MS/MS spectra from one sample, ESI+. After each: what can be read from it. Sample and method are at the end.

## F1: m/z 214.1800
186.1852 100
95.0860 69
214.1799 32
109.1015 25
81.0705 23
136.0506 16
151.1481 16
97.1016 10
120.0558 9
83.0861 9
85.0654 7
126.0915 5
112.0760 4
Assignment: The ion is C12H24NO2+. RT = 8.8 min.
Peak assignments: 214.1799 C12H24NO2+ (precursor); 186.1852 C11H24NO+ loss of CO; 151.1481 C11H19+ loss of CH5NO2; 126.0915 C7H12NO+ loss of C5H12O; 109.1015 C8H13+ loss of C4H11NO2; 97.1016 C7H13+ loss of C5H11NO2; 95.0860 C7H11+ loss of C5H13NO2; 85.0654 C5H9O+ loss of C7H15NO; 83.0861 C6H11+ loss of C6H13NO2; 81.0705 C6H9+ loss of C6H15NO2

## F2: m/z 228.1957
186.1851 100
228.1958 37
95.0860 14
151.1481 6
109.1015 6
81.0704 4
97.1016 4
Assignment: Ion C13H26NO2+, likely [M+H]+ of C13H25NO2; structure open. RT = 8.9 min.
Peak assignments: 228.1958 C13H26NO2+ (precursor); 186.1851 C11H24NO+ loss of C2H2O; 151.1481 C11H19+ loss of C2H7NO2; 109.1015 C8H13+ loss of C5H13NO2; 95.0860 C7H11+ loss of C6H15NO2; 81.0704 C6H9+ loss of C7H17NO2
Candidates for C13H25NO2 [M+H]+, with the chance of each: N-(9-methyl-8-oxodecyl)acetamide, CC(=O)NCCCCCCCC(=O)C(C)C: 14%; N-(10-oxoundecyl)acetamide, CC(=O)CCCCCCCCCNC(C)=O: 13%; CCCC(O)CC1CCCC(CC(C)=O)N1: 12%; N-(8-oxoundecyl)acetamide, CCCC(=O)CCCCCCCNC(C)=O: 4%; something else: 57%

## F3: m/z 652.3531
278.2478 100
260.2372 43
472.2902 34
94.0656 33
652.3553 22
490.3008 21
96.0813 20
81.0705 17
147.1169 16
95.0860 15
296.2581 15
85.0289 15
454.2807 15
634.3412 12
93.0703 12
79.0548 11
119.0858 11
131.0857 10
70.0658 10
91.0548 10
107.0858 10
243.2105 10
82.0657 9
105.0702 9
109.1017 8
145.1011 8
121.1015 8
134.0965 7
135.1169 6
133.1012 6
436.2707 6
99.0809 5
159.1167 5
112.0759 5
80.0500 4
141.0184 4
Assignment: Best formula C30H53NO14 as [M+H]+; not identified further. RT = 8.9 min.
Peak assignments: 652.3553 C30H54NO14+ (precursor); 490.3008 C24H44NO9+ loss of C6H10O5; 472.2902 C24H42NO8+ loss of C6H12O6; 454.2807 C24H40NO7+ loss of C6H14O7; 296.2581 C18H34NO2+; 278.2478 C18H32NO+; 260.2372 C18H30N+; 243.2105 C18H27+; 159.1167 C12H15+; 147.1169 C11H15+; 145.1011 C11H13+; 141.0184 C6H5O4+; 135.1169 C10H15+; 134.0965 C9H12N+; 133.1012 C10H13+; 131.0857 C10H11+; 121.1015 C9H13+; 119.0858 C9H11+; 112.0759 C6H10NO+; 109.1017 C8H13+; 107.0858 C8H11+; 105.0702 C8H9+; 99.0809 C6H11O+; 96.0813 C6H10N+; 95.0860 C7H11+; 94.0656 C6H8N+; 93.0703 C7H9+; 91.0548 C7H7+; 85.0289 C4H5O2+; 82.0657 C5H8N+; 81.0705 C6H9+; 80.0500 C5H6N+; 79.0548 C6H7+; 70.0658 C4H8N+

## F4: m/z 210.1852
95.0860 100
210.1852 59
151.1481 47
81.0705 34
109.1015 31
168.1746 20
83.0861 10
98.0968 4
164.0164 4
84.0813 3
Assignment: The ion is C13H24NO+. RT = 8.9 min.
Peak assignments: 210.1852 C13H24NO+ (precursor); 168.1746 C11H22N+ loss of C2H2O; 151.1481 C11H19+ loss of C2H5NO; 109.1015 C8H13+ loss of C5H11NO; 95.0860 C7H11+ loss of C6H13NO; 83.0861 C6H11+ loss of C7H13NO; 81.0705 C6H9+ loss of C7H15NO
Candidates for C13H23NO [M+H]+, with the chance of each: N-[(2E,4E)-undeca-2,4-dienyl]acetamide, CCCCCCC=CC=CCNC(C)=O: 12%; something else: 88%

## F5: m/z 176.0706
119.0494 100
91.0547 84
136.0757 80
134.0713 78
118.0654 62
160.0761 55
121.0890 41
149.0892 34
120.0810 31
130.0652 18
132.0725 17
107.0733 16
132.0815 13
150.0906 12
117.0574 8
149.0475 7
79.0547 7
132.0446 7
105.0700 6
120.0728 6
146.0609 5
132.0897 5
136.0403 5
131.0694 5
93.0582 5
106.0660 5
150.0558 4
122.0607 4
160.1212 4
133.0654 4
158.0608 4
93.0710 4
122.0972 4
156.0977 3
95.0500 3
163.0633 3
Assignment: The ion is C10H10NO2+. RT = 8.9 min.
Peak assignments: 158.0608 C10H8NO+ loss of H2O; 150.0558 C8H8NO2+ loss of C2H2; 146.0609 C9H8NO+ loss of CH2O; 136.0403 C7H6NO2+ loss of C3H4; 133.0654 C9H9O+ loss of HNCO; 132.0815 C9H10N+ loss of CO2; 132.0446 C8H6NO+ loss of C2H4O; 130.0652 C9H8N+ loss of CH2O2; 122.0607 C7H8NO+ loss of C3H2O; 120.0810 C8H10N+ loss of C2O2; 119.0494 C8H7O+ loss of C2H3NO; 118.0654 C8H8N+ loss of C2H2O2; 107.0733 C7H9N+•; 106.0660 C7H8N+ loss of C3H2O2; 105.0700 C8H9+ loss of C2HNO2; 93.0710 C7H9+ loss of C3HNO2; 91.0547 C7H7+ loss of C3H3NO2; 79.0547 C6H7+ loss of C4H3NO2

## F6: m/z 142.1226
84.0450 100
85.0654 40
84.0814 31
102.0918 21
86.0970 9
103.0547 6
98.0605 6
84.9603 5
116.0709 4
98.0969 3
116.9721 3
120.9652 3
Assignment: The ion is C8H16NO+. RT = 8.9 min.
Peak assignments: 102.0918 C5H12NO+ loss of C3H4; 98.0605 C5H8NO+ loss of C3H8; 86.0970 C5H12N+ loss of C3H4O; 85.0654 C5H9O+ loss of C3H7N; 84.0814 C5H10N+ loss of C3H6O; 84.0450 C4H6NO+ loss of C4H10

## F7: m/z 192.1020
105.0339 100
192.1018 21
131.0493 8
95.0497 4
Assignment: The ion is C11H14NO2+. RT = 9.0 min.
Peak assignments: 192.1018 C11H14NO2+ (precursor); 131.0493 C9H7O+ loss of C2H7NO; 105.0339 C7H5O+ loss of C4H9NO

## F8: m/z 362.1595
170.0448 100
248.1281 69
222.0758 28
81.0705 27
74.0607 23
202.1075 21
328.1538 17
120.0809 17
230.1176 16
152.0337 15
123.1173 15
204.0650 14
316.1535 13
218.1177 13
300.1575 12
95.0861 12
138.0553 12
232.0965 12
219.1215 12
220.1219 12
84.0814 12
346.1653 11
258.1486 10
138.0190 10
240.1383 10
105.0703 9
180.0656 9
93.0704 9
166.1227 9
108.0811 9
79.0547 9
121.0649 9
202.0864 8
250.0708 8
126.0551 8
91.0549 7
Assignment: The ion is C19H24NO6+. RT = 9.0 min.
Peak assignments: 258.1486 C16H20NO2+ loss of C3H4O4; 250.0708 C12H12NO5+ loss of C7H12O; 248.1281 C14H18NO3+ loss of C5H6O3; 240.1383 C16H18NO+ loss of C3H6O5; 232.0965 C13H14NO3+ loss of C6H10O3; 230.1176 C14H16NO2+ loss of C5H8O4; 222.0758 C11H12NO4+ loss of C8H12O2; 218.1177 C13H16NO2+ loss of C6H8O4; 204.0650 C11H10NO3+ loss of C8H14O3; 202.1075 C9H16NO4+ loss of C10H8O2; 202.0864 C12H12NO2+ loss of C7H12O4; 180.0656 C9H10NO3+ loss of C10H14O3; 170.0448 C7H8NO4+ loss of C12H16O2; 166.1227 C10H16NO+ loss of C9H8O5; 152.0337 C7H6NO3+; 138.0553 C7H8NO2+; 138.0190 C6H4NO3+; 126.0551 C6H8NO2+; 123.1173 C9H15+; 121.0649 C8H9O+; 120.0809 C8H10N+; 108.0811 C7H10N+; 105.0703 C8H9+; 95.0861 C7H11+; 93.0704 C7H9+; 91.0549 C7H7+; 84.0814 C5H10N+; 81.0705 C6H9+; 79.0547 C6H7+; 74.0607 C3H8NO+

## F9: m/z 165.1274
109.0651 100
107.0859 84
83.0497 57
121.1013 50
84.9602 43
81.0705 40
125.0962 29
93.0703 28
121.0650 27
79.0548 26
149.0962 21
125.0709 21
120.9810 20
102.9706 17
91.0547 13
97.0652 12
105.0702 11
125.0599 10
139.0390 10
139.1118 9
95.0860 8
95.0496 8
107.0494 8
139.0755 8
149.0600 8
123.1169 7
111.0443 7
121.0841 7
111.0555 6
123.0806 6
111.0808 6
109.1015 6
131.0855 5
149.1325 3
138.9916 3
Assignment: The ion is C11H17O+. RT = 9.0 min.
Peak assignments: 149.0962 C10H13O+ loss of CH4; 139.1118 C9H15O+ loss of C2H2; 131.0855 C10H11+ loss of CH6O; 125.0962 C8H13O+ loss of C3H4; 123.1169 C9H15+ loss of C2H2O; 123.0806 C8H11O+ loss of C3H6; 121.1013 C9H13+ loss of C2H4O; 121.0650 C8H9O+ loss of C3H8; 111.0808 C7H11O+ loss of C4H6; 109.1015 C8H13+ loss of C3H4O; 109.0651 C7H9O+ loss of C4H8; 107.0859 C8H11+ loss of C3H6O; 107.0494 C7H7O+ loss of C4H10; 105.0702 C8H9+ loss of C3H8O; 97.0652 C6H9O+ loss of C5H8; 95.0860 C7H11+ loss of C4H6O; 95.0496 C6H7O+ loss of C5H10; 93.0703 C7H9+ loss of C4H8O; 91.0547 C7H7+ loss of C4H10O; 83.0497 C5H7O+ loss of C6H10; 81.0705 C6H9+ loss of C5H8O; 79.0548 C6H7+ loss of C5H10O

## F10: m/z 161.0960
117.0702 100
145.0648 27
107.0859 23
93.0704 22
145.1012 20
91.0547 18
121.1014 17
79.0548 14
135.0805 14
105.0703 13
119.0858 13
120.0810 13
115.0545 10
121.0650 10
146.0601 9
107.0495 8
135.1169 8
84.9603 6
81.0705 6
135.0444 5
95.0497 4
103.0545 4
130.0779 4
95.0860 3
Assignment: The ion is best explained as C11H13O+. RT = 9.1 min.
Peak assignments: 145.0648 C10H9O+ loss of CH4; 135.0805 C9H11O+ loss of C2H2; 121.0650 C8H9O+ loss of C3H4; 119.0858 C9H11+ loss of C2H2O; 117.0702 C9H9+ loss of C2H4O; 115.0545 C9H7+ loss of C2H6O; 107.0859 C8H11+ loss of C3H2O; 107.0495 C7H7O+ loss of C4H6; 105.0703 C8H9+ loss of C3H4O; 95.0497 C6H7O+ loss of C5H6; 93.0704 C7H9+ loss of C4H4O; 91.0547 C7H7+ loss of C4H6O; 81.0705 C6H9+ loss of C5H4O; 79.0548 C6H7+ loss of C5H6O

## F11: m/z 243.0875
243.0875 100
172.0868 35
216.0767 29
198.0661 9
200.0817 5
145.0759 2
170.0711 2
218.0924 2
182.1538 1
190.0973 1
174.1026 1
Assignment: Level 2: lumichrome | C12H10N4O2 | [M+H]+ | Cc1cc2nc3nc(O)nc(O)c3nc2cc1C. RT = 9.1 min.
Peak assignments: 243.0875 C12H11N4O2+ (precursor); 216.0767 C11H10N3O2+ loss of HCN; 200.0817 C11H10N3O+ loss of HNCO; 198.0661 C11H8N3O+ loss of CH3NO; 172.0868 C10H10N3+ loss of C2HNO2; 170.0711 C10H8N3+ loss of C2H3NO2; 145.0759 C9H9N2+ loss of C3H2N2O2

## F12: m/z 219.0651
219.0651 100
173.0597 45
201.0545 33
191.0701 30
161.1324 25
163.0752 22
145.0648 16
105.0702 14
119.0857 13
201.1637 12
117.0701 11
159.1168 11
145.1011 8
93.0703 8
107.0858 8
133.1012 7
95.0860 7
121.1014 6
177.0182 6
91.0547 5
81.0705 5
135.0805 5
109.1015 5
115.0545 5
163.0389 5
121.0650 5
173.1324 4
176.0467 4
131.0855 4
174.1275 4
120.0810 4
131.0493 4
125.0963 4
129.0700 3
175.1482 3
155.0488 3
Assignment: Ion C12H11O4+, likely [M+H]+ of C12H10O4; structure open. RT = 9.1 min.
Peak assignments: 219.0651 C12H11O4+ (precursor); 201.0545 C12H9O3+ loss of H2O; 191.0701 C11H11O3+ loss of CO; 177.0182 C9H5O4+ loss of C3H6; 173.0597 C11H9O2+ loss of CH2O2; 163.0752 C10H11O2+ loss of C2O2; 163.0389 C9H7O3+ loss of C3H4O; 155.0488 C11H7O+ loss of CH2O2 + H2O; 145.0648 C10H9O+ loss of C2H2O3; 135.0805 C9H11O+ loss of C3O3; 131.0855 C10H11+ loss of C2O4; 131.0493 C9H7O+ loss of C3H4O3; 129.0700 C10H9+ loss of C2H2O4; 121.0650 C8H9O+ loss of C4H2O3; 119.0857 C9H11+ loss of C3O4; 117.0701 C9H9+ loss of C3H2O4; 115.0545 C9H7+ loss of C3H4O4; 105.0702 C8H9+ loss of C4H2O4; 91.0547 C7H7+ loss of C5H4O4
Candidates for C12H10O4 [M+H]+, with the chance of each: Orthosporinin, CC=Cc1cc2cc(O)cc(O)c2c(=O)o1: 11%; something else: 89%

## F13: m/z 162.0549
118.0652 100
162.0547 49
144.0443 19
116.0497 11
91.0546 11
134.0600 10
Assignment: C9H7NO2, seen as [M+H]+. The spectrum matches Indole-3-carboxylic acid, O=C(O)c1c[nH]c2ccccc12 (MSI level 2). Compound class: Organoheterocyclic compounds / Indoles and derivatives. RT = 9.1 min.
Peak assignments: 162.0547 C9H8NO2+ (precursor); 144.0443 C9H6NO+ loss of H2O; 134.0600 C8H8NO+ loss of CO; 118.0652 C8H8N+ loss of CO2; 116.0497 C8H6N+ loss of CH2O2; 91.0546 C7H7+ loss of C2HNO2

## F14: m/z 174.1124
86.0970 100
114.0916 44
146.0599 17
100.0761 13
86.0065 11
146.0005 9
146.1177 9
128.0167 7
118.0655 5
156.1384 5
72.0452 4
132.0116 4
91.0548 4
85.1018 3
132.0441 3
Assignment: Ion C8H16NO3+, likely [M+H]+ of C8H15NO3; structure open. RT = 9.2 min.
Peak assignments: 146.1177 C7H16NO2+ loss of CO; 114.0916 C6H12NO+ loss of C2H4O2; 100.0761 C5H10NO+ loss of C3H6O2; 86.0970 C5H12N+ loss of C3H4O3
Candidates for C8H15NO3 [M+H]+, with the chance of each: N-Acetyl-allo-isoleucine, CCC(C)C(NC(C)=O)C(=O)O: 7%; N-acetyl-l-leucine, CC(=O)NC(CC(C)C)C(=O)O: 5%; something else: 88%

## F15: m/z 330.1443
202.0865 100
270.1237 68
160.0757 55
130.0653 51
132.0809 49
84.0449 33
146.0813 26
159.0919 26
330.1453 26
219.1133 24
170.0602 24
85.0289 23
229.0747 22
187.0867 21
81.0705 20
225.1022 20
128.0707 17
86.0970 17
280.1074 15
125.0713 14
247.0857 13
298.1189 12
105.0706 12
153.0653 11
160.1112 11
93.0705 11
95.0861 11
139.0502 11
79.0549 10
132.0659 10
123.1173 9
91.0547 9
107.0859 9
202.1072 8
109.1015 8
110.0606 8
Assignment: Ion C17H20N3O4+, likely [M+H]+ of C17H19N3O4; structure open. Likely class: Carboxylic acids and derivatives. RT = 9.2 min.
Peak assignments: 330.1453 C17H20N3O4+ (precursor); 298.1189 C16H16N3O3+ loss of CH4O; 270.1237 C15H16N3O2+ loss of C2H4O2; 229.0747 C13H11NO3+•; 225.1022 C14H13N2O+ loss of C3H7NO3; 219.1133 C12H15N2O2+ loss of C5H5NO2; 202.1072 C9H16NO4+ loss of C8H4N2; 202.0865 C12H12NO2+ loss of C5H8N2O2; 187.0867 C11H11N2O+ loss of C6H9NO3; 170.0602 C11H8NO+ loss of C6H12N2O3; 160.0757 C10H10NO+ loss of C7H10N2O3; 159.0919 C10H11N2+ loss of C7H9NO4; 153.0653 C7H9N2O2+ loss of C10H11NO2; 146.0813 C6H12NO3+ loss of C11H8N2O; 139.0502 C6H7N2O2+ loss of C11H13NO2; 132.0809 C9H10N+ loss of C8H10N2O4; 132.0659 C5H10NO3+ loss of C12H10N2O; 130.0653 C9H8N+; 128.0707 C6H10NO2+; 125.0713 C6H9N2O+; 123.1173 C9H15+; 110.0606 C6H8NO+; 109.1015 C8H13+; 107.0859 C8H11+; 105.0706 C8H9+; 95.0861 C7H11+; 93.0705 C7H9+; 91.0547 C7H7+; 86.0970 C5H12N+; 85.0289 C4H5O2+; 84.0449 C4H6NO+; 81.0705 C6H9+; 79.0549 C6H7+

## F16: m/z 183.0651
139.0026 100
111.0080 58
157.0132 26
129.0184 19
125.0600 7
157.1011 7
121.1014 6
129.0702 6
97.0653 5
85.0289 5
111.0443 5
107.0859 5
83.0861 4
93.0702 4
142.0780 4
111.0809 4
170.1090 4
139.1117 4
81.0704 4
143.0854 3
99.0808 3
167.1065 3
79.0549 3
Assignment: The ion is C9H11O4+. RT = 9.2 min.
Peak assignments: 129.0184 C5H5O4+ loss of C4H6; 125.0600 C7H9O2+ loss of C2H2O2; 111.0809 C7H11O+ loss of C2O3; 111.0443 C6H7O2+ loss of C3H4O2; 111.0080 C5H3O3+ loss of C4H8O; 97.0653 C6H9O+ loss of C3H2O3; 93.0702 C7H9+ loss of C2H2O4; 85.0289 C4H5O2+ loss of C5H6O2; 83.0861 C6H11+ loss of C3O4

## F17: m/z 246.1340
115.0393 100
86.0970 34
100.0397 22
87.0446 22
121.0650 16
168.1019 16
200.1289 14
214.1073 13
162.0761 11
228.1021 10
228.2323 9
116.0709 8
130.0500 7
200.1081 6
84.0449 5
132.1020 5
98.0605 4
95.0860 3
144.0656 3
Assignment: Ion C11H20NO5+, likely [M+H]+ of C11H19NO5; structure open. Likely class: Carboxylic acids and derivatives. RT = 9.2 min.
Peak assignments: 214.1073 C10H16NO4+ loss of CH4O; 200.1289 C10H18NO3+ loss of CH2O2; 168.1019 C9H14NO2+ loss of C2H6O3; 162.0761 C6H12NO4+ loss of C5H8O; 132.1020 C6H14NO2+ loss of C5H6O3; 130.0500 C5H8NO3+ loss of C6H12O2; 121.0650 C8H9O+ loss of C3H11NO4; 116.0709 C5H10NO2+ loss of C6H10O3; 115.0393 C5H7O3+ loss of C6H13NO2; 100.0397 C4H6NO2+ loss of C7H14O3; 87.0446 C4H7O2+ loss of C7H13NO3; 86.0970 C5H12N+ loss of C6H8O5; 84.0449 C4H6NO+ loss of C7H14O4

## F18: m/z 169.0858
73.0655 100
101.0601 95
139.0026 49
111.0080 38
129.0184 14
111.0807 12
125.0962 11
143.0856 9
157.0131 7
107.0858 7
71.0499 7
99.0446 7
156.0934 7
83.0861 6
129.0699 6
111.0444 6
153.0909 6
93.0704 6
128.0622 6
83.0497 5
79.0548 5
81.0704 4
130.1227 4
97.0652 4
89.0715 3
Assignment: The ion is C9H13O3+. RT = 9.3 min.
Peak assignments: 125.0962 C8H13O+ loss of CO2; 111.0807 C7H11O+ loss of C2H2O2; 111.0444 C6H7O2+ loss of C3H6O; 111.0080 C5H3O3+ loss of C4H10; 107.0858 C8H11+ loss of CH2O3; 101.0601 C5H9O2+ loss of C4H4O; 99.0446 C5H7O2+ loss of C4H6O; 93.0704 C7H9+ loss of C2H4O3; 83.0861 C6H11+ loss of C3H2O3; 83.0497 C5H7O+ loss of C4H6O2; 81.0704 C6H9+ loss of C3H4O3; 79.0548 C6H7+ loss of C3H6O3; 73.0655 C4H9O+ loss of C5H4O2; 71.0499 C4H7O+ loss of C5H6O2

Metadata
Listed for the study as a whole: Fungi, Bacteria, Eukaryota
Preparation in this study: Sediment extracts analysed by UHPLC coupled to Q Exactive Orbitrap mass spectrometer.
This injection: method: UHPLC Q Exactive Orbitrap; material: ocean sediment
Data set: Ocean Sediments
MassIVE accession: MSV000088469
